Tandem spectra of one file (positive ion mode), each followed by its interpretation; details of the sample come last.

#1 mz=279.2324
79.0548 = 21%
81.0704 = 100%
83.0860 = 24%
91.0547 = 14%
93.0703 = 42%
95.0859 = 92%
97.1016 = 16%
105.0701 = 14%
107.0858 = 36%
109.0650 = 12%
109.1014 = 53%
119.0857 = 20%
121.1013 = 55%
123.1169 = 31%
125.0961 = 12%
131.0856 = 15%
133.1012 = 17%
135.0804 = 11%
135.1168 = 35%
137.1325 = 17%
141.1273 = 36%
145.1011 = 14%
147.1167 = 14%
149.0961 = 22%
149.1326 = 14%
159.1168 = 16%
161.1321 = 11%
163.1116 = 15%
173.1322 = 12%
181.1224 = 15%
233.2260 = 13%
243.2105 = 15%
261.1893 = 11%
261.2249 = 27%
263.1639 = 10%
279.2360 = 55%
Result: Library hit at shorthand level: FA 18:3 | C18H30O2 | [M+H]+. Double-bond position and branching are not determined. Eluted at 4.8 min.
Assigned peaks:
- 243.2105 = C18H27+ (loss of 2 H2O)
- 181.1224 = C11H17O2+ (loss of C7H14)
- 163.1116 = C11H15O+ (loss of C7H16O)
- 161.1321 = C12H17+ (loss of C6H14O2)
- 149.1326 = C11H17+ (loss of C7H14O2)
- 149.0961 = C10H13O+ (loss of C8H18O)
- 147.1167 = C11H15+ (loss of C7H16O2)
- 145.1011 = C11H13+ (loss of C7H18O2)
- 137.1325 = C10H17+ (loss of C8H14O2)
- 135.1168 = C10H15+ (loss of C8H16O2)
- 135.0804 = C9H11O+ (loss of C9H20O)
- 131.0856 = C10H11+ (loss of C8H20O2)
- 123.1169 = C9H15+ (loss of C9H16O2)
- 121.1013 = C9H13+ (loss of C9H18O2)
- 119.0857 = C9H11+ (loss of C9H20O2)
- 109.1014 = C8H13+ (loss of C10H18O2)
- 109.0650 = C7H9O+ (loss of C11H22O)
- 107.0858 = C8H11+ (loss of C10H20O2)
- 105.0701 = C8H9+ (loss of C10H22O2)
- 97.1016 = C7H13+ (loss of C11H18O2)
- 95.0859 = C7H11+ (loss of C11H20O2)
- 93.0703 = C7H9+ (loss of C11H22O2)
- 91.0547 = C7H7+ (loss of C11H24O2)
- 83.0860 = C6H11+ (loss of C12H20O2)
- 81.0704 = C6H9+ (loss of C12H22O2)
- 79.0548 = C6H7+

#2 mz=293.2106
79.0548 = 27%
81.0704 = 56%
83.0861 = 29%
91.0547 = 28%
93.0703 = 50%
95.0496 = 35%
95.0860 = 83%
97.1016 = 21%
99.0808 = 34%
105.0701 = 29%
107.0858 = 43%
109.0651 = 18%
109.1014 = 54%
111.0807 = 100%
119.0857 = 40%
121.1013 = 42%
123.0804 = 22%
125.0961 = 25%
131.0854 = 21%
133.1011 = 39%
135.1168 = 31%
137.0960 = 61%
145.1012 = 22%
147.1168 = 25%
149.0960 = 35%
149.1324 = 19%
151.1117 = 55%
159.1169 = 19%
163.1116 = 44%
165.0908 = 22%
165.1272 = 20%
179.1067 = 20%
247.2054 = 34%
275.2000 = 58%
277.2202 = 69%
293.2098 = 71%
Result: Composition C18H29O3+; not identified further. (p = 1.00). Eluted at 4.8 min.
Assigned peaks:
- 293.2098 = C18H29O3+ precursor
- 275.2000 = C18H27O2+ (loss of H2O)
- 247.2054 = C17H27O+ (loss of CH2O2)
- 179.1067 = C11H15O2+ (loss of C7H14O)
- 165.1272 = C11H17O+ (loss of C7H12O2)
- 165.0908 = C10H13O2+ (loss of C8H16O)
- 163.1116 = C11H15O+ (loss of C7H14O2)
- 159.1169 = C12H15+ (loss of C6H14O3)
- 151.1117 = C10H15O+ (loss of C8H14O2)
- 149.1324 = C11H17+ (loss of C7H12O3)
- 149.0960 = C10H13O+ (loss of C8H16O2)
- 147.1168 = C11H15+ (loss of C7H14O3)
- 145.1012 = C11H13+ (loss of C7H16O3)
- 137.0960 = C9H13O+ (loss of C9H16O2)
- 135.1168 = C10H15+ (loss of C8H14O3)
- 131.0854 = C10H11+ (loss of C8H18O3)
- 125.0961 = C8H13O+ (loss of C10H16O2)
- 123.0804 = C8H11O+ (loss of C10H18O2)
- 121.1013 = C9H13+ (loss of C9H16O3)
- 119.0857 = C9H11+ (loss of C9H18O3)
- 111.0807 = C7H11O+ (loss of C11H18O2)
- 109.1014 = C8H13+ (loss of C10H16O3)
- 109.0651 = C7H9O+ (loss of C11H20O2)
- 107.0858 = C8H11+ (loss of C10H18O3)
- 105.0701 = C8H9+ (loss of C10H20O3)
- 99.0808 = C6H11O+ (loss of C12H18O2)
- 97.1016 = C7H13+ (loss of C11H16O3)
- 95.0860 = C7H11+ (loss of C11H18O3)
- 95.0496 = C6H7O+ (loss of C12H22O2)
- 93.0703 = C7H9+
- 91.0547 = C7H7+
- 83.0861 = C6H11+
- 81.0704 = C6H9+
- 79.0548 = C6H7+

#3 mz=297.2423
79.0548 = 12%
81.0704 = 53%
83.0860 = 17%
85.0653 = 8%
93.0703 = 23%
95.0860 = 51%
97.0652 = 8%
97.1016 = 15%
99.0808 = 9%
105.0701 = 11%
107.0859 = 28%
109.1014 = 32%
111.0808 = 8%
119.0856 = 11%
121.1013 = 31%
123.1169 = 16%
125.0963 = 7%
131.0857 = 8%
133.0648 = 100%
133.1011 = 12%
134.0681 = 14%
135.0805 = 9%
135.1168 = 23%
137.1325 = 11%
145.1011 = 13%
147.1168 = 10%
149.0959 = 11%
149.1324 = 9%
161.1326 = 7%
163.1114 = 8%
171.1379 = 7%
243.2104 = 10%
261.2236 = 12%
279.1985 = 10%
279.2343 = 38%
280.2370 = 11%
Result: Composition C18H33O3+; not identified further. (p = 1.00). Eluted at 4.9 min.
Assigned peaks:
- 243.2104 = C18H27+ (loss of 3 H2O)
- 171.1379 = C10H19O2+ (loss of C8H14O)
- 163.1114 = C11H15O+ (loss of C7H18O2)
- 161.1326 = C12H17+ (loss of C6H16O3)
- 149.1324 = C11H17+ (loss of C7H16O3)
- 149.0959 = C10H13O+ (loss of C8H20O2)
- 147.1168 = C11H15+ (loss of C7H18O3)
- 145.1011 = C11H13+ (loss of C7H20O3)
- 137.1325 = C10H17+ (loss of C8H16O3)
- 135.1168 = C10H15+ (loss of C8H18O3)
- 135.0805 = C9H11O+ (loss of C9H22O2)
- 133.0648 = C9H9O+ (loss of C9H24O2)
- 131.0857 = C10H11+ (loss of C8H22O3)
- 125.0963 = C8H13O+ (loss of C10H20O2)
- 123.1169 = C9H15+ (loss of C9H18O3)
- 121.1013 = C9H13+ (loss of C9H20O3)
- 119.0856 = C9H11+ (loss of C9H22O3)
- 111.0808 = C7H11O+ (loss of C11H22O2)
- 109.1014 = C8H13+ (loss of C10H20O3)
- 107.0859 = C8H11+ (loss of C10H22O3)
- 105.0701 = C8H9+ (loss of C10H24O3)
- 99.0808 = C6H11O+ (loss of C12H22O2)
- 97.1016 = C7H13+
- 97.0652 = C6H9O+
- 95.0860 = C7H11+
- 93.0703 = C7H9+
- 85.0653 = C5H9O+
- 83.0860 = C6H11+
- 81.0704 = C6H9+
- 79.0548 = C6H7+

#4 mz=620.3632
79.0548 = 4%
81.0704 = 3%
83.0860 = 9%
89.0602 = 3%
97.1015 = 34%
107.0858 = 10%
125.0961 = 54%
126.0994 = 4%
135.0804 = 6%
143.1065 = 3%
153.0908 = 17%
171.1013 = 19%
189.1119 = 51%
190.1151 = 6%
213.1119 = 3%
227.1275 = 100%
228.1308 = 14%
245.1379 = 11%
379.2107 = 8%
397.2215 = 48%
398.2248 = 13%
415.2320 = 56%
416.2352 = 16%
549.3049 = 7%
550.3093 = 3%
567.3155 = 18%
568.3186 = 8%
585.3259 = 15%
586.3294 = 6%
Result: Best ion formula, uncertain: C30H54NO12+. Eluted at 4.9 min.
Assigned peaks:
- 585.3259 = C30H49O11+ (loss of H2O + NH3)
- 567.3155 = C30H47O10+ (loss of 2 H2O + NH3)
- 549.3049 = C30H45O9+ (loss of H9NO3)
- 415.2320 = C21H35O8+
- 397.2215 = C21H33O7+
- 245.1379 = C12H21O5+
- 227.1275 = C12H19O4+
- 189.1119 = C9H17O4+
- 171.1013 = C9H15O3+
- 153.0908 = C9H13O2+
- 135.0804 = C9H11O+
- 125.0961 = C8H13O+
- 107.0858 = C8H11+
- 97.1015 = C7H13+
- 83.0860 = C6H11+

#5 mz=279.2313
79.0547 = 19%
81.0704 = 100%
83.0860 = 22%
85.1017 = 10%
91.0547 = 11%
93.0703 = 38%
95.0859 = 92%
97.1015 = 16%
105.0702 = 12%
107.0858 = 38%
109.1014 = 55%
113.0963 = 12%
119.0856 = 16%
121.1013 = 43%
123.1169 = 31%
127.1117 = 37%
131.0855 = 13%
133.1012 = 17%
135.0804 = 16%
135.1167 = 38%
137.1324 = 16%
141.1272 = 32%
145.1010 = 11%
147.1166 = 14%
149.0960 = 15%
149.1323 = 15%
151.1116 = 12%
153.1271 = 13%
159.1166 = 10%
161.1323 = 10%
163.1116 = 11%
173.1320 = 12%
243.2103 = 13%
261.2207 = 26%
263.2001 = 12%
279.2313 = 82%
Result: Composition C18H31O2+; not identified further. Likely class: Fatty Acyls. (p = 1.00). Eluted at 5.0 min.
Assigned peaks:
- 279.2313 = C18H31O2+ precursor
- 263.2001 = C17H27O2+ (loss of CH4)
- 261.2207 = C18H29O+ (loss of H2O)
- 243.2103 = C18H27+ (loss of 2 H2O)
- 163.1116 = C11H15O+ (loss of C7H16O)
- 161.1323 = C12H17+ (loss of C6H14O2)
- 153.1271 = C10H17O+ (loss of C8H14O)
- 151.1116 = C10H15O+ (loss of C8H16O)
- 149.1323 = C11H17+ (loss of C7H14O2)
- 149.0960 = C10H13O+ (loss of C8H18O)
- 147.1166 = C11H15+ (loss of C7H16O2)
- 145.1010 = C11H13+ (loss of C7H18O2)
- 141.1272 = C9H17O+ (loss of C9H14O)
- 137.1324 = C10H17+ (loss of C8H14O2)
- 135.1167 = C10H15+ (loss of C8H16O2)
- 135.0804 = C9H11O+ (loss of C9H20O)
- 131.0855 = C10H11+ (loss of C8H20O2)
- 127.1117 = C8H15O+ (loss of C10H16O)
- 123.1169 = C9H15+ (loss of C9H16O2)
- 121.1013 = C9H13+ (loss of C9H18O2)
- 119.0856 = C9H11+ (loss of C9H20O2)
- 113.0963 = C7H13O+ (loss of C11H18O)
- 109.1014 = C8H13+ (loss of C10H18O2)
- 107.0858 = C8H11+ (loss of C10H20O2)
- 105.0702 = C8H9+ (loss of C10H22O2)
- 97.1015 = C7H13+ (loss of C11H18O2)
- 95.0859 = C7H11+ (loss of C11H20O2)
- 93.0703 = C7H9+ (loss of C11H22O2)
- 91.0547 = C7H7+ (loss of C11H24O2)
- 85.1017 = C6H13+ (loss of C12H18O2)
- 83.0860 = C6H11+ (loss of C12H20O2)
- 81.0704 = C6H9+ (loss of C12H22O2)
- 79.0547 = C6H7+

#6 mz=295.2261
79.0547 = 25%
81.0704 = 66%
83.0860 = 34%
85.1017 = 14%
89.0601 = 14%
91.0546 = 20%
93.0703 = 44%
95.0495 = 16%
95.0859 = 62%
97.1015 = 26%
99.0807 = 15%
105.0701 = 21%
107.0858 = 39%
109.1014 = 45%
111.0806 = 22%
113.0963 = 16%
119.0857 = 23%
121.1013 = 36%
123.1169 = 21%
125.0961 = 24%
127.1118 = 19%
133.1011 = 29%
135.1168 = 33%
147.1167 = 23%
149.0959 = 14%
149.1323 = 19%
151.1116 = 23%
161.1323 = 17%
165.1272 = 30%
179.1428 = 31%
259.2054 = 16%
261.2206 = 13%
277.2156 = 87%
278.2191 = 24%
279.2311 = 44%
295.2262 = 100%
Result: Composition C18H31O3+; not identified further. (p = 1.00). Eluted at 5.0 min.
Assigned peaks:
- 295.2262 = C18H31O3+ precursor
- 277.2156 = C18H29O2+ (loss of H2O)
- 259.2054 = C18H27O+ (loss of 2 H2O)
- 179.1428 = C12H19O+ (loss of C6H12O2)
- 165.1272 = C11H17O+ (loss of C7H14O2)
- 161.1323 = C12H17+ (loss of C6H14O3)
- 151.1116 = C10H15O+ (loss of C8H16O2)
- 149.1323 = C11H17+ (loss of C7H14O3)
- 149.0959 = C10H13O+ (loss of C8H18O2)
- 147.1167 = C11H15+ (loss of C7H16O3)
- 135.1168 = C10H15+ (loss of C8H16O3)
- 127.1118 = C8H15O+ (loss of C10H16O2)
- 125.0961 = C8H13O+ (loss of C10H18O2)
- 123.1169 = C9H15+ (loss of C9H16O3)
- 121.1013 = C9H13+ (loss of C9H18O3)
- 119.0857 = C9H11+ (loss of C9H20O3)
- 113.0963 = C7H13O+ (loss of C11H18O2)
- 111.0806 = C7H11O+ (loss of C11H20O2)
- 109.1014 = C8H13+ (loss of C10H18O3)
- 107.0858 = C8H11+ (loss of C10H20O3)
- 105.0701 = C8H9+ (loss of C10H22O3)
- 99.0807 = C6H11O+ (loss of C12H20O2)
- 97.1015 = C7H13+ (loss of C11H18O3)
- 95.0859 = C7H11+
- 95.0495 = C6H7O+
- 93.0703 = C7H9+
- 91.0546 = C7H7+
- 85.1017 = C6H13+
- 83.0860 = C6H11+
- 81.0704 = C6H9+
- 79.0547 = C6H7+

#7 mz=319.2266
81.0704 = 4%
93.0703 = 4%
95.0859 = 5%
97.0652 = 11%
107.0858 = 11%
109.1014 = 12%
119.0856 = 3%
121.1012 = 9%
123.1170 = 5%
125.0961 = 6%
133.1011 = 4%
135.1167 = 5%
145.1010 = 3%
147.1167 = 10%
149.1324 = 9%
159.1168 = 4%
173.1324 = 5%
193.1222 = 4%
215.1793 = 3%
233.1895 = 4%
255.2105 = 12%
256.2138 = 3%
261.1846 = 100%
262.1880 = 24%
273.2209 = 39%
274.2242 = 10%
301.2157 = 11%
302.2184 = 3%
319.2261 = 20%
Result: Composition C20H31O3+; not identified further. (p = 1.00). Eluted at 5.0 min.
Assigned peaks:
- 319.2261 = C20H31O3+ precursor
- 301.2157 = C20H29O2+ (loss of H2O)
- 273.2209 = C19H29O+ (loss of CH2O2)
- 261.1846 = C17H25O2+ (loss of C3H6O)
- 255.2105 = C19H27+ (loss of CH2O2 + H2O)
- 173.1324 = C13H17+ (loss of C7H14O3)
- 159.1168 = C12H15+ (loss of C8H16O3)
- 149.1324 = C11H17+ (loss of C9H14O3)
- 147.1167 = C11H15+ (loss of C9H16O3)
- 135.1167 = C10H15+ (loss of C10H16O3)
- 125.0961 = C8H13O+ (loss of C12H18O2)
- 123.1170 = C9H15+ (loss of C11H16O3)
- 121.1012 = C9H13+ (loss of C11H18O3)
- 109.1014 = C8H13+
- 107.0858 = C8H11+
- 97.0652 = C6H9O+
- 95.0859 = C7H11+
- 81.0704 = C6H9+

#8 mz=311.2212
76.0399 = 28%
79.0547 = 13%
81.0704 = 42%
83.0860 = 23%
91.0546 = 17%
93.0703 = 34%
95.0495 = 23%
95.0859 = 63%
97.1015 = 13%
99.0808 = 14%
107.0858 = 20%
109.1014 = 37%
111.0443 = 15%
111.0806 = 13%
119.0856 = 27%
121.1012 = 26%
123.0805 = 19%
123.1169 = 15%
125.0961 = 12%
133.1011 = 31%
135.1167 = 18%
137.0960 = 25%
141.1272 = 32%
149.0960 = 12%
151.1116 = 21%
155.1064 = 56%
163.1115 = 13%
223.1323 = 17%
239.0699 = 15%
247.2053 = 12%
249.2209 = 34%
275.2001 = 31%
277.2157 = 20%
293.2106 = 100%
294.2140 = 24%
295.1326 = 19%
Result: Composition C18H31O4+; not identified further. (p = 1.00). Eluted at 5.0 min.
Assigned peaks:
- 293.2106 = C18H29O3+ (loss of H2O)
- 275.2001 = C18H27O2+ (loss of 2 H2O)
- 249.2209 = C17H29O+ (loss of CH2O3)
- 247.2053 = C17H27O+ (loss of CH2O2 + H2O)
- 223.1323 = C13H19O3+ (loss of C5H12O)
- 163.1115 = C11H15O+ (loss of C7H16O3)
- 155.1064 = C9H15O2+ (loss of C9H16O2)
- 151.1116 = C10H15O+ (loss of C8H16O3)
- 149.0960 = C10H13O+ (loss of C8H18O3)
- 141.1272 = C9H17O+ (loss of C9H14O3)
- 137.0960 = C9H13O+ (loss of C9H18O3)
- 135.1167 = C10H15+ (loss of C8H16O4)
- 125.0961 = C8H13O+ (loss of C10H18O3)
- 123.1169 = C9H15+ (loss of C9H16O4)
- 123.0805 = C8H11O+ (loss of C10H20O3)
- 121.1012 = C9H13+ (loss of C9H18O4)
- 119.0856 = C9H11+ (loss of C9H20O4)
- 111.0806 = C7H11O+
- 111.0443 = C6H7O2+
- 109.1014 = C8H13+
- 107.0858 = C8H11+
- 99.0808 = C6H11O+
- 97.1015 = C7H13+
- 95.0859 = C7H11+
- 95.0495 = C6H7O+
- 93.0703 = C7H9+
- 91.0546 = C7H7+
- 83.0860 = C6H11+
- 81.0704 = C6H9+
- 79.0547 = C6H7+

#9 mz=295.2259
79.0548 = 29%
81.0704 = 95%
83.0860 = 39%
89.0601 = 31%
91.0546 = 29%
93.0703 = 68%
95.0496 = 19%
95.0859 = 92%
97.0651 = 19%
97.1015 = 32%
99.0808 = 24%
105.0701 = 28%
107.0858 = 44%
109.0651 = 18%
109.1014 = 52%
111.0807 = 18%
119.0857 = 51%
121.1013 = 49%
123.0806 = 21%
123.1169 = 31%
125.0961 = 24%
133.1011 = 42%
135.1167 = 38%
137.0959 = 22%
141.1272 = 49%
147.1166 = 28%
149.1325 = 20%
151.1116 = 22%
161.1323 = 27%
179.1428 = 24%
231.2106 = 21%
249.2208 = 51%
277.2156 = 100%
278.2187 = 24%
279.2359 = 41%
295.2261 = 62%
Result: Composition C18H31O3+; not identified further. (p = 1.00). Eluted at 5.0 min.
Assigned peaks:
- 295.2261 = C18H31O3+ precursor
- 277.2156 = C18H29O2+ (loss of H2O)
- 249.2208 = C17H29O+ (loss of CH2O2)
- 231.2106 = C17H27+ (loss of CH2O2 + H2O)
- 179.1428 = C12H19O+ (loss of C6H12O2)
- 161.1323 = C12H17+ (loss of C6H14O3)
- 151.1116 = C10H15O+ (loss of C8H16O2)
- 149.1325 = C11H17+ (loss of C7H14O3)
- 147.1166 = C11H15+ (loss of C7H16O3)
- 141.1272 = C9H17O+ (loss of C9H14O2)
- 137.0959 = C9H13O+ (loss of C9H18O2)
- 135.1167 = C10H15+ (loss of C8H16O3)
- 125.0961 = C8H13O+ (loss of C10H18O2)
- 123.1169 = C9H15+ (loss of C9H16O3)
- 123.0806 = C8H11O+ (loss of C10H20O2)
- 121.1013 = C9H13+ (loss of C9H18O3)
- 119.0857 = C9H11+ (loss of C9H20O3)
- 111.0807 = C7H11O+ (loss of C11H20O2)
- 109.1014 = C8H13+ (loss of C10H18O3)
- 109.0651 = C7H9O+ (loss of C11H22O2)
- 107.0858 = C8H11+ (loss of C10H20O3)
- 105.0701 = C8H9+ (loss of C10H22O3)
- 99.0808 = C6H11O+ (loss of C12H20O2)
- 97.1015 = C7H13+ (loss of C11H18O3)
- 97.0651 = C6H9O+ (loss of C12H22O2)
- 95.0859 = C7H11+
- 95.0496 = C6H7O+
- 93.0703 = C7H9+
- 91.0546 = C7H7+
- 83.0860 = C6H11+
- 81.0704 = C6H9+
- 79.0548 = C6H7+

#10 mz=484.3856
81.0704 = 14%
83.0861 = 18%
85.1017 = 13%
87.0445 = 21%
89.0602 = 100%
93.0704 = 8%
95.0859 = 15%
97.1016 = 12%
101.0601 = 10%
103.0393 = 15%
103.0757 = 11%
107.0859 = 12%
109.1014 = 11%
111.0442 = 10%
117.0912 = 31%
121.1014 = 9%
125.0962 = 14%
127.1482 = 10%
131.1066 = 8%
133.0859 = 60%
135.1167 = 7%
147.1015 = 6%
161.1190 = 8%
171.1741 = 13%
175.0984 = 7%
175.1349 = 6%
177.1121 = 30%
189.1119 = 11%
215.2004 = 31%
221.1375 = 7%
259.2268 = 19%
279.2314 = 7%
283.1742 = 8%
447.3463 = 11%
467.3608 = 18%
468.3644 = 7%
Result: Ion C24H54NO8+, likely [M+NH4]+ of C24H50O8; structure open. (p = 0.99). Eluted at 5.1 min.
Assigned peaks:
- 467.3608 = C24H51O8+ (loss of NH3)
- 283.1742 = C12H27O7+
- 259.2268 = C15H31O3+
- 221.1375 = C10H21O5+
- 215.2004 = C13H27O2+
- 189.1119 = C9H17O4+
- 171.1741 = C11H23O+
- 147.1015 = C7H15O3+
- 135.1167 = C10H15+
- 131.1066 = C7H15O2+
- 127.1482 = C9H19+
- 125.0962 = C8H13O+
- 121.1014 = C9H13+
- 117.0912 = C6H13O2+
- 111.0442 = C6H7O2+
- 109.1014 = C8H13+
- 107.0859 = C8H11+
- 103.0757 = C5H11O2+
- 103.0393 = C4H7O3+
- 101.0601 = C5H9O2+
- 97.1016 = C7H13+
- 95.0859 = C7H11+
- 93.0704 = C7H9+
- 89.0602 = C4H9O2+
- 87.0445 = C4H7O2+
- 85.1017 = C6H13+
- 83.0861 = C6H11+
- 81.0704 = C6H9+

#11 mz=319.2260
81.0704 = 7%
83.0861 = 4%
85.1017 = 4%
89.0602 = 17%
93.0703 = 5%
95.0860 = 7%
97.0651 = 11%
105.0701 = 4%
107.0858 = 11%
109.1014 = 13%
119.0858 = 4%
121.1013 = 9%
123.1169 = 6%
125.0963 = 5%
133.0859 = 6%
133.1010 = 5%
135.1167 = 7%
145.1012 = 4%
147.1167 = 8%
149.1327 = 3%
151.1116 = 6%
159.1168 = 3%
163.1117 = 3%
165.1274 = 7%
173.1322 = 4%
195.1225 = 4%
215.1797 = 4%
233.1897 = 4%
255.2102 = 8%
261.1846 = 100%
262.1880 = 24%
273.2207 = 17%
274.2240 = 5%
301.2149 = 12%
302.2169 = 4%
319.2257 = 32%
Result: Composition C20H31O3+; not identified further. (p = 1.00). Eluted at 5.1 min.
Assigned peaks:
- 319.2257 = C20H31O3+ precursor
- 301.2149 = C20H29O2+ (loss of H2O)
- 273.2207 = C19H29O+ (loss of CH2O2)
- 261.1846 = C17H25O2+ (loss of C3H6O)
- 255.2102 = C19H27+ (loss of CH2O2 + H2O)
- 215.1797 = C16H23+ (loss of C4H8O3)
- 173.1322 = C13H17+ (loss of C7H14O3)
- 165.1274 = C11H17O+ (loss of C9H14O2)
- 151.1116 = C10H15O+ (loss of C10H16O2)
- 147.1167 = C11H15+ (loss of C9H16O3)
- 145.1012 = C11H13+ (loss of C9H18O3)
- 135.1167 = C10H15+ (loss of C10H16O3)
- 125.0963 = C8H13O+ (loss of C12H18O2)
- 123.1169 = C9H15+ (loss of C11H16O3)
- 121.1013 = C9H13+ (loss of C11H18O3)
- 119.0858 = C9H11+
- 109.1014 = C8H13+
- 107.0858 = C8H11+
- 105.0701 = C8H9+
- 97.0651 = C6H9O+
- 95.0860 = C7H11+
- 93.0703 = C7H9+
- 81.0704 = C6H9+

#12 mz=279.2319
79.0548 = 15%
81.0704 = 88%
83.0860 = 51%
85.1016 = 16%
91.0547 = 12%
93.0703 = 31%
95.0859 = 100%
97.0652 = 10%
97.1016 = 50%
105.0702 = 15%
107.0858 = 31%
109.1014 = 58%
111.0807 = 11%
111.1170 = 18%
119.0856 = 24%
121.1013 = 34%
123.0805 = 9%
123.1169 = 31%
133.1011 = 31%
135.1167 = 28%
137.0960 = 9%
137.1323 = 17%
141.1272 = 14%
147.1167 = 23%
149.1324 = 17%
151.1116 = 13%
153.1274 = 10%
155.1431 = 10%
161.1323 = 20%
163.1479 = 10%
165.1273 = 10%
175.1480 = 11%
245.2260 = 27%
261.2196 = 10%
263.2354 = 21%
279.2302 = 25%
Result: Composition C18H31O2+; not identified further. (p = 1.00). Eluted at 5.1 min.
Assigned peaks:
- 279.2302 = C18H31O2+ precursor
- 175.1480 = C13H19+ (loss of C5H12O2)
- 165.1273 = C11H17O+ (loss of C7H14O)
- 163.1479 = C12H19+ (loss of C6H12O2)
- 161.1323 = C12H17+ (loss of C6H14O2)
- 155.1431 = C10H19O+ (loss of C8H12O)
- 153.1274 = C10H17O+ (loss of C8H14O)
- 151.1116 = C10H15O+ (loss of C8H16O)
- 149.1324 = C11H17+ (loss of C7H14O2)
- 147.1167 = C11H15+ (loss of C7H16O2)
- 141.1272 = C9H17O+ (loss of C9H14O)
- 137.1323 = C10H17+ (loss of C8H14O2)
- 137.0960 = C9H13O+ (loss of C9H18O)
- 135.1167 = C10H15+ (loss of C8H16O2)
- 123.1169 = C9H15+ (loss of C9H16O2)
- 123.0805 = C8H11O+ (loss of C10H20O)
- 121.1013 = C9H13+ (loss of C9H18O2)
- 119.0856 = C9H11+ (loss of C9H20O2)
- 111.1170 = C8H15+ (loss of C10H16O2)
- 111.0807 = C7H11O+ (loss of C11H20O)
- 109.1014 = C8H13+ (loss of C10H18O2)
- 107.0858 = C8H11+ (loss of C10H20O2)
- 105.0702 = C8H9+ (loss of C10H22O2)
- 97.1016 = C7H13+ (loss of C11H18O2)
- 97.0652 = C6H9O+ (loss of C12H22O)
- 95.0859 = C7H11+ (loss of C11H20O2)
- 93.0703 = C7H9+ (loss of C11H22O2)
- 91.0547 = C7H7+ (loss of C11H24O2)
- 85.1016 = C6H13+ (loss of C12H18O2)
- 83.0860 = C6H11+ (loss of C12H20O2)
- 81.0704 = C6H9+ (loss of C12H22O2)
- 79.0548 = C6H7+

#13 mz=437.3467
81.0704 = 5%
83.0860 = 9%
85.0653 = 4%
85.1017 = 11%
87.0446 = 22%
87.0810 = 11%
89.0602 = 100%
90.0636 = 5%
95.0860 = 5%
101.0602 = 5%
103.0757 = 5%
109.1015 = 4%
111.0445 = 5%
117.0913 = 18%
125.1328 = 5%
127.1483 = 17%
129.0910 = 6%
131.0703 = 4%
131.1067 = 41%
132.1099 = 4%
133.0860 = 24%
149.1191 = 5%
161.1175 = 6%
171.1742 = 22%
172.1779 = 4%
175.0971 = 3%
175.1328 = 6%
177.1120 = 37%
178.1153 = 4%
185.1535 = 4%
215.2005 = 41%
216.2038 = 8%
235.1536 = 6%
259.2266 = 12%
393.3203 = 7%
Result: Ion C23H49O7+, likely [M+H]+ of C23H48O7; structure open. (p = 0.94). Eluted at 5.2 min.
Assigned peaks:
- 393.3203 = C21H45O6+ (loss of C2H4O)
- 259.2266 = C15H31O3+ (loss of C8H18O4)
- 235.1536 = C11H23O5+
- 215.2005 = C13H27O2+
- 175.1328 = C9H19O3+
- 171.1742 = C11H23O+
- 161.1175 = C8H17O3+
- 131.1067 = C7H15O2+
- 131.0703 = C6H11O3+
- 129.0910 = C7H13O2+
- 127.1483 = C9H19+
- 125.1328 = C9H17+
- 117.0913 = C6H13O2+
- 111.0445 = C6H7O2+
- 103.0757 = C5H11O2+
- 101.0602 = C5H9O2+
- 95.0860 = C7H11+
- 89.0602 = C4H9O2+
- 87.0810 = C5H11O+
- 87.0446 = C4H7O2+
- 85.1017 = C6H13+
- 85.0653 = C5H9O+
- 83.0860 = C6H11+
- 81.0704 = C6H9+

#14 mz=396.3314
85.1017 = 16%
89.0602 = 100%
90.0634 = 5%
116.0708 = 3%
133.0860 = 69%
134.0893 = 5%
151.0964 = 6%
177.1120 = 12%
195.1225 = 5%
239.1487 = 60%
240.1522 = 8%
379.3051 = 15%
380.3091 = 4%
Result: Ion C20H46NO6+, likely [M+NH4]+ of C20H42O6; structure open. Likely class: Organooxygen compounds. (p = 0.96). Eluted at 5.3 min.
Assigned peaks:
- 379.3051 = C20H43O6+ (loss of NH3)
- 239.1487 = C10H23O6+ (loss of C10H23N)
- 195.1225 = C8H19O5+
- 151.0964 = C6H15O4+
- 89.0602 = C4H9O2+
- 85.1017 = C6H13+
Chance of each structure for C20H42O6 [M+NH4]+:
- 2-[2-[2-[2-(2-decoxyethoxy)ethoxy]ethoxy]ethoxy]ethanol, CCCCCCCCCCOCCOCCOCCOCCOCCO, p=52%
- CCCCC(C)CCCCOCCOCCOCCOCCOCCO, p=6%
- CCCCCCC(C)CCOCCOCCOCCOCCOCCO, p=5%
- CC(C)CCCCCCCOCCOCCOCCOCCOCCO, p=4%
- CCCCCC(C)CCCOCCOCCOCCOCCOCCO, p=4%
- something else, p=29%

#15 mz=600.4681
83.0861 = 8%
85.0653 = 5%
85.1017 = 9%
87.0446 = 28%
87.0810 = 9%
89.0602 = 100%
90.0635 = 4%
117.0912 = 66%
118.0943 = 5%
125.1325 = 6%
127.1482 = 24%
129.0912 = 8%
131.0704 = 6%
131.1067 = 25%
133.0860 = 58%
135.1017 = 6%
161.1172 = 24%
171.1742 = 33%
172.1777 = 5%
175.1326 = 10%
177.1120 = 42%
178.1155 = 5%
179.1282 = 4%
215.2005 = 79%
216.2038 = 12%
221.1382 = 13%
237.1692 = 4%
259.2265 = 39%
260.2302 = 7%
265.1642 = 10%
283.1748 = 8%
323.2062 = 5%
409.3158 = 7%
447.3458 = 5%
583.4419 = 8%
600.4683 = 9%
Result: Ion C30H66NO10+, likely [M+NH4]+ of C30H62O10; structure open. (p = 0.98). Eluted at 5.3 min.
Assigned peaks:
- 600.4683 = C30H66NO10+ precursor
- 583.4419 = C30H63O10+ (loss of NH3)
- 409.3158 = C21H45O7+ (loss of C9H21NO3)
- 323.2062 = C15H31O7+
- 283.1748 = C12H27O7+
- 265.1642 = C12H25O6+
- 259.2265 = C15H31O3+
- 237.1692 = C11H25O5+
- 221.1382 = C10H21O5+
- 215.2005 = C13H27O2+
- 179.1282 = C8H19O4+
- 175.1326 = C9H19O3+
- 171.1742 = C11H23O+
- 161.1172 = C8H17O3+
- 135.1017 = C6H15O3+
- 131.1067 = C7H15O2+
- 131.0704 = C6H11O3+
- 129.0912 = C7H13O2+
- 127.1482 = C9H19+
- 125.1325 = C9H17+
- 117.0912 = C6H13O2+
- 89.0602 = C4H9O2+
- 87.0810 = C5H11O+
- 87.0446 = C4H7O2+
- 85.1017 = C6H13+
- 85.0653 = C5H9O+
- 83.0861 = C6H11+
Chance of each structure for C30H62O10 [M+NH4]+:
- CCCCCCCCCOCCOCCOCCOCCOCCOCCOCCOCCOCCOC(C)C (in silico), p=13%
- something else, p=87%

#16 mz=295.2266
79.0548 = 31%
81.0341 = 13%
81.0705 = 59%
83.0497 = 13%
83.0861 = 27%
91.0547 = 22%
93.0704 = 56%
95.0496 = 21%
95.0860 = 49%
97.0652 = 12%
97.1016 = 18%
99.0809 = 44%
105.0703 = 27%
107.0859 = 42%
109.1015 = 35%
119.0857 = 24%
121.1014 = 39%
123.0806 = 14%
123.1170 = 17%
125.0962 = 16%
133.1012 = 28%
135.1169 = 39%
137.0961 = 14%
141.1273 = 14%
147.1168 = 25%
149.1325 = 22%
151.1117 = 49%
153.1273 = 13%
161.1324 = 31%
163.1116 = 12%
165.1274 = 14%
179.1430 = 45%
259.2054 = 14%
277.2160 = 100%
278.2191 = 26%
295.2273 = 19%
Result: Composition C18H31O3+; not identified further. (p = 1.00). Eluted at 5.3 min.
Assigned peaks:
- 295.2273 = C18H31O3+ precursor
- 277.2160 = C18H29O2+ (loss of H2O)
- 259.2054 = C18H27O+ (loss of 2 H2O)
- 179.1430 = C12H19O+ (loss of C6H12O2)
- 165.1274 = C11H17O+ (loss of C7H14O2)
- 163.1116 = C11H15O+ (loss of C7H16O2)
- 161.1324 = C12H17+ (loss of C6H14O3)
- 153.1273 = C10H17O+ (loss of C8H14O2)
- 151.1117 = C10H15O+ (loss of C8H16O2)
- 149.1325 = C11H17+ (loss of C7H14O3)
- 147.1168 = C11H15+ (loss of C7H16O3)
- 141.1273 = C9H17O+ (loss of C9H14O2)
- 137.0961 = C9H13O+ (loss of C9H18O2)
- 135.1169 = C10H15+ (loss of C8H16O3)
- 125.0962 = C8H13O+ (loss of C10H18O2)
- 123.1170 = C9H15+ (loss of C9H16O3)
- 123.0806 = C8H11O+ (loss of C10H20O2)
- 121.1014 = C9H13+ (loss of C9H18O3)
- 119.0857 = C9H11+ (loss of C9H20O3)
- 109.1015 = C8H13+ (loss of C10H18O3)
- 107.0859 = C8H11+ (loss of C10H20O3)
- 105.0703 = C8H9+ (loss of C10H22O3)
- 99.0809 = C6H11O+ (loss of C12H20O2)
- 97.1016 = C7H13+ (loss of C11H18O3)
- 97.0652 = C6H9O+ (loss of C12H22O2)
- 95.0860 = C7H11+
- 95.0496 = C6H7O+
- 93.0704 = C7H9+
- 91.0547 = C7H7+
- 83.0861 = C6H11+
- 83.0497 = C5H7O+
- 81.0705 = C6H9+
- 81.0341 = C5H5O+
- 79.0548 = C6H7+

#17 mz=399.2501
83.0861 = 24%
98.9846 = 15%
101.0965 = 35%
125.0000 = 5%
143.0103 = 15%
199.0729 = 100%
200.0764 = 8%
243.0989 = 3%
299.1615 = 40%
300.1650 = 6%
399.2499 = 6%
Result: C18H39O7P, seen as [M+H]+. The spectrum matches Tri(butoxyethyl)phosphate, CCCCOCCOP(=O)(OCCOCCCC)OCCOCCCC (MSI level 2). Eluted at 5.3 min.
Assigned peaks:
- 399.2499 = C18H40O7P+ precursor
- 299.1615 = C12H28O6P+ (piece *OP(=O)(OCCOCCCC)OCCOCCCC)
- 243.0989 = C8H20O6P+ (loss of C10H20O)
- 199.0729 = C6H16O5P+
- 143.0103 = C2H8O5P+
- 125.0000 = C2H6O4P+
- 101.0965 = C6H13O+ (piece *CCOCCCC)
- 98.9846 = H4O4P+
- 83.0861 = C6H11+

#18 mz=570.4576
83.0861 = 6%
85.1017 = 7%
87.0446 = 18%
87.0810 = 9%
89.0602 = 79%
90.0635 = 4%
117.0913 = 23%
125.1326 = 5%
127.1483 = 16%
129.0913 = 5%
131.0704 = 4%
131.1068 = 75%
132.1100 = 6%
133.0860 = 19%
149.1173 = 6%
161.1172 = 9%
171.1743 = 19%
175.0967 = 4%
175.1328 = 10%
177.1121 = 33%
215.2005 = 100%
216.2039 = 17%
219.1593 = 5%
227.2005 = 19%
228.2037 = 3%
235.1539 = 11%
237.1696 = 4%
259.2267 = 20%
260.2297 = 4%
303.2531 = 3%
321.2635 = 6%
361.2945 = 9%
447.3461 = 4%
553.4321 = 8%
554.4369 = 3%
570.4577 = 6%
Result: Ion C29H64NO9+, likely [M+NH4]+ of C29H60O9; structure open. Likely class: Organooxygen compounds. (p = 0.99). Eluted at 5.4 min.
Assigned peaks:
- 570.4577 = C29H64NO9+ precursor
- 553.4321 = C29H61O9+ (loss of NH3)
- 321.2635 = C17H37O5+
- 259.2267 = C15H31O3+
- 235.1539 = C11H23O5+
- 227.2005 = C14H27O2+
- 219.1593 = C11H23O4+
- 215.2005 = C13H27O2+
- 175.1328 = C9H19O3+
- 175.0967 = C8H15O4+
- 171.1743 = C11H23O+
- 161.1172 = C8H17O3+
- 149.1173 = C7H17O3+
- 131.1068 = C7H15O2+
- 129.0913 = C7H13O2+
- 127.1483 = C9H19+
- 125.1326 = C9H17+
- 117.0913 = C6H13O2+
- 89.0602 = C4H9O2+
- 87.0810 = C5H11O+
- 87.0446 = C4H7O2+
- 85.1017 = C6H13+
- 83.0861 = C6H11+

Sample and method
Listed for the study as a whole: Homo sapiens, environmental samples
Mass spectrometer: Orbitrap (Q-Exactive)
Study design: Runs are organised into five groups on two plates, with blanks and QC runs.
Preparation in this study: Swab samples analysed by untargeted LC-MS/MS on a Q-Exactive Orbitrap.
Material: swab
